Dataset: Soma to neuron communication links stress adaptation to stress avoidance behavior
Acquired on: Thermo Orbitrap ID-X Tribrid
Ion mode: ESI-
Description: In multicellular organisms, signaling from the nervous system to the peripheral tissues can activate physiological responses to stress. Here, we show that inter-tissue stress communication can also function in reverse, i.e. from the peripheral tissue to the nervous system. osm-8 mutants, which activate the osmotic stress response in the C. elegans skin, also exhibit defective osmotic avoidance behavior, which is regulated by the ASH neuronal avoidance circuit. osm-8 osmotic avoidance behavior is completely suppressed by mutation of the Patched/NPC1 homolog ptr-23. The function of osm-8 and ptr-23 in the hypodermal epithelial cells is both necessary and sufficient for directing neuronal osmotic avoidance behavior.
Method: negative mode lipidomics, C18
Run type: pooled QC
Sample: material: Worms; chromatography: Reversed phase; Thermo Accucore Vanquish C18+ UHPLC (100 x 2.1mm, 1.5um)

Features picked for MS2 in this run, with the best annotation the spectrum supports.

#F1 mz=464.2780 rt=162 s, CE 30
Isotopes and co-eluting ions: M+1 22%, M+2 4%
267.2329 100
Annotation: Lipid: LPE 17:1 (C22H44NO7P, [M-H]-). The chain is known only by its carbons and double bonds.
Annotated peaks: 267.2329: C17H31O2-

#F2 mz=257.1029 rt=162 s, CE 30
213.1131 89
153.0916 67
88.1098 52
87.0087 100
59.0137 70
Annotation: The ion is C12H17O6-.
Ranked candidates for C12H18O6 [M-H]-: Hexylitaconic acid E, C=C(C(=O)O)C(CCCCCOC(C)=O)C(=O)O 18% | other 82%
Annotated peaks: 59.0137: C2H3O2- | 87.0087: C3H3O3- | 153.0916: C9H13O2- | 213.1131: C11H17O4- (loss of CO2)

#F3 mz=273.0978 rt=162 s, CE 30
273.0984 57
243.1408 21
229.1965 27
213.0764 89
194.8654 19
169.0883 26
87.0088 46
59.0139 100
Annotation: The ion is C12H17O7-.
Annotated peaks: 59.0139: C2H3O2- | 87.0088: C3H3O3- | 213.0764: C10H13O5- (loss of C2H4O2) | 273.0984: precursor

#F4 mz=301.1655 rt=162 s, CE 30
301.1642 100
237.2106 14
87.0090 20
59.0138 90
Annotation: The ion is C15H25O6-.
Annotated peaks: 59.0138: C2H3O2- | 87.0090: C3H3O3- | 301.1642: precursor

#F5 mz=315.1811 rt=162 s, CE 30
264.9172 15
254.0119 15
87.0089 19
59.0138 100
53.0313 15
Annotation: The ion is C16H27O6-.
Annotated peaks: 59.0138: C2H3O2- | 87.0089: C3H3O3-

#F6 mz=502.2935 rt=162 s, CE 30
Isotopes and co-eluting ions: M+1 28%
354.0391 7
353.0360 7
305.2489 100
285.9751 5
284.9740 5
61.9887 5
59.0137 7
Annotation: Likely formula C25H46NO7P ([M-H]-, ion C25H45NO7P-). Likely class: Glycerophospholipids.
Annotated peaks: 59.0137: C2H3O2- | 305.2489: C20H33O2-

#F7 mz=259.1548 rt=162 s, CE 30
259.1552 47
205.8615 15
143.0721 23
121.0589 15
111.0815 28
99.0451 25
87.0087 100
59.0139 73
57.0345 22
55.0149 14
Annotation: The ion is C13H23O5-.
Annotated peaks: 57.0345: C3H5O- | 59.0139: C2H3O2- | 87.0087: C3H3O3- | 99.0451: C5H7O2- | 111.0815: C7H11O- | 143.0721: C7H11O3- | 259.1552: precursor

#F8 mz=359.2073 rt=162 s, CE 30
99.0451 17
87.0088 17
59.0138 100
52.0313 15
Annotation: The ion is C18H31O7-.
Annotated peaks: 59.0138: C2H3O2- | 87.0088: C3H3O3- | 99.0451: C5H7O2-

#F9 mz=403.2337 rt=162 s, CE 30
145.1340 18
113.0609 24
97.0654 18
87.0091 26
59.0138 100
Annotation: The ion is C20H35O8-.
Annotated peaks: 59.0138: C2H3O2- | 87.0091: C3H3O3- | 97.0654: C6H9O- | 113.0609: C6H9O2-

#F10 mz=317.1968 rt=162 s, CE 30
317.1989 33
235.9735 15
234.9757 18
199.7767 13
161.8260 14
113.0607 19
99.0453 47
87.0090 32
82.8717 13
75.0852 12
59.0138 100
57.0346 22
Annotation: The ion is C16H29O6-.
Annotated peaks: 57.0346: C3H5O- | 59.0138: C2H3O2- | 87.0090: C3H3O3- | 99.0453: C5H7O2- | 113.0607: C6H9O2- | 317.1989: precursor

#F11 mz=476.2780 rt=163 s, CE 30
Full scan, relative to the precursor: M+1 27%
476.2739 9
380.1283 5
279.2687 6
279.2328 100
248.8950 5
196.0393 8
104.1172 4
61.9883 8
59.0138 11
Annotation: [M-H]- of LPE 18:2, C23H44NO7P (rule-based lipid annotation).
Annotated peaks: 59.0138: C2H3O2- | 279.2328: C18H31O2- | 279.2687: C19H35O- | 476.2739: precursor

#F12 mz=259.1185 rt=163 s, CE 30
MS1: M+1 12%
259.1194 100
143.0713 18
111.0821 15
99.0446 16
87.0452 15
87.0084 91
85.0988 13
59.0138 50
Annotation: The ion is C12H19O6-.
Annotated peaks: 59.0138: C2H3O2- | 87.0084: C3H3O3- | 87.0452: C4H7O2- | 99.0446: C5H7O2- | 111.0821: C7H11O- | 143.0713: C7H11O3- | 259.1194: precursor

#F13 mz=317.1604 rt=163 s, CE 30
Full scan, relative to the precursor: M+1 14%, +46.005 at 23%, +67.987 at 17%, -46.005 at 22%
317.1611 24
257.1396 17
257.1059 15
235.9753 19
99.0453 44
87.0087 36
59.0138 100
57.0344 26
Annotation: The ion is C15H25O7-.
Annotated peaks: 57.0344: C3H5O- | 59.0138: C2H3O2- | 87.0087: C3H3O3- | 99.0453: C5H7O2- | 257.1396: C13H21O5- (loss of C2H4O2) | 317.1611: precursor

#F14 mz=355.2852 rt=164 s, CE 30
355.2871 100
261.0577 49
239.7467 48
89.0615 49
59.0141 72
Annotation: The ion is C21H39O4-.
Annotated peaks: 59.0141: C2H3O2- | 355.2871: precursor

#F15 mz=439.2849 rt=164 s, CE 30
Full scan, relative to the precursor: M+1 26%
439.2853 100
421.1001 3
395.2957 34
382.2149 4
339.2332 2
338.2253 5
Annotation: Likely formula C28H40O4 ([M-H]-, ion C28H39O4-).
Annotated peaks: 338.2253: C23H30O2-• | 339.2332: C23H31O2- | 382.2149: C24H30O4-• | 395.2957: C27H39O2- (loss of CO2) | 439.2853: precursor

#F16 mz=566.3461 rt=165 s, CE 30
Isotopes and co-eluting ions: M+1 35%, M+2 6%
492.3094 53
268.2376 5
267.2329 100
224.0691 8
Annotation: The ion is C27H53NO9P-. Likely class: Glycerophospholipids.
Annotated peaks: 224.0691: C7H15NO5P- | 267.2329: C17H31O2- | 492.3094: C24H47NO7P- (loss of C3H6O2)

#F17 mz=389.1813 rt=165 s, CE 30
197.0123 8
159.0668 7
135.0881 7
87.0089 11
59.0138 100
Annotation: The ion is C18H29O9-.
Annotated peaks: 59.0138: C2H3O2- | 87.0089: C3H3O3- | 159.0668: C7H11O4-

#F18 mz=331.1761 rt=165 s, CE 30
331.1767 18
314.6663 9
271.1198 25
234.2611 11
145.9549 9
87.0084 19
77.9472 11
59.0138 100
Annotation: The ion is C16H27O7-.
Annotated peaks: 59.0138: C2H3O2- | 87.0084: C3H3O3- | 331.1767: precursor

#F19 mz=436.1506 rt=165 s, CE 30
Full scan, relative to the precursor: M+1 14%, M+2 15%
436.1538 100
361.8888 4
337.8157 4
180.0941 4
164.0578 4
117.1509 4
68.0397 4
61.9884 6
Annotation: No confident match or formula.

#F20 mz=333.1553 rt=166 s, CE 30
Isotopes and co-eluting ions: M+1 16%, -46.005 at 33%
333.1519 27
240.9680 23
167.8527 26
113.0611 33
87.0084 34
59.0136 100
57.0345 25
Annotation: Ion formula probably C15H25O8-.
Annotated peaks: 57.0345: C3H5O- | 59.0136: C2H3O2- | 87.0084: C3H3O3- | 113.0611: C6H9O2- | 333.1519: precursor

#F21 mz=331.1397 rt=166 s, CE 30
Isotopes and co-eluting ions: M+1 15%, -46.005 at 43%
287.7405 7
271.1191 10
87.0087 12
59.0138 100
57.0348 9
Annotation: The ion is C15H23O8-.
Annotated peaks: 57.0348: C3H5O- | 59.0138: C2H3O2- | 87.0087: C3H3O3- | 271.1191: C13H19O6- (loss of C2H4O2)

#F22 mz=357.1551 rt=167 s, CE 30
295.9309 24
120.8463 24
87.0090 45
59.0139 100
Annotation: The ion is C17H25O8-.
Annotated peaks: 59.0139: C2H3O2- | 87.0090: C3H3O3-

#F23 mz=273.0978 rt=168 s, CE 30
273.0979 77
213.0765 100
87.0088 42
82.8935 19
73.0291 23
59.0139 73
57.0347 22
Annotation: The ion is C12H17O7-.
Annotated peaks: 57.0347: C3H5O- | 59.0139: C2H3O2- | 73.0291: C3H5O2- | 87.0088: C3H3O3- | 213.0765: C10H13O5- (loss of C2H4O2) | 273.0979: precursor

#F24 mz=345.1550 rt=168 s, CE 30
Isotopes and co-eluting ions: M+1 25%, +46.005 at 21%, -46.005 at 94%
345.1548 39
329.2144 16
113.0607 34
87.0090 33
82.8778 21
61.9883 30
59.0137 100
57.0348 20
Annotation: The ion is C16H25O8-.
Annotated peaks: 57.0348: C3H5O- | 59.0137: C2H3O2- | 87.0090: C3H3O3- | 113.0607: C6H9O2- | 345.1548: precursor

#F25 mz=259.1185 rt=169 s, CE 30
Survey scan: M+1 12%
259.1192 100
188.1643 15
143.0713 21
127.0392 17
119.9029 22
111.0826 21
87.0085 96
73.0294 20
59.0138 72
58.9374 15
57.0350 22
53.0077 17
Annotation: The ion is C12H19O6-.
Annotated peaks: 57.0350: C3H5O- | 59.0138: C2H3O2- | 73.0294: C3H5O2- | 87.0085: C3H3O3- | 127.0392: C6H7O3- | 143.0713: C7H11O3- | 259.1192: precursor

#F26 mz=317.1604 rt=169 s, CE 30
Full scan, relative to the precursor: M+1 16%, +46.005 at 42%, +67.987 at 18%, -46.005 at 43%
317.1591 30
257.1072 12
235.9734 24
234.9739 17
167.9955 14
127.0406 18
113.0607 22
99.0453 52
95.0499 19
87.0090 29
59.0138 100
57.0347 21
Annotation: Ion formula probably C15H25O7-.
Annotated peaks: 57.0347: C3H5O- | 59.0138: C2H3O2- | 87.0090: C3H3O3- | 95.0499: C6H7O- | 99.0453: C5H7O2- | 113.0607: C6H9O2- | 127.0406: C6H7O3- | 317.1591: precursor

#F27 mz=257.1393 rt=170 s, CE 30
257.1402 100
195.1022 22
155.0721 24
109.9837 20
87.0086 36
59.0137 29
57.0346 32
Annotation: The ion is C13H21O5-.
Annotated peaks: 57.0346: C3H5O- | 59.0137: C2H3O2- | 87.0086: C3H3O3- | 155.0721: C8H11O3- | 195.1022: C11H15O3- (loss of C2H6O2) | 257.1402: precursor

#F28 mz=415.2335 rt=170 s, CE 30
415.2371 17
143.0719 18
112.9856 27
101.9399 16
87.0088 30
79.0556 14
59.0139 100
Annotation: The ion is C21H35O8-.
Annotated peaks: 59.0139: C2H3O2- | 79.0556: C6H7- | 87.0088: C3H3O3- | 143.0719: C7H11O3- | 415.2371: precursor

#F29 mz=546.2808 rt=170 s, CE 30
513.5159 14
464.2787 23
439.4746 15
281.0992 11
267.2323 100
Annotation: Unknown.
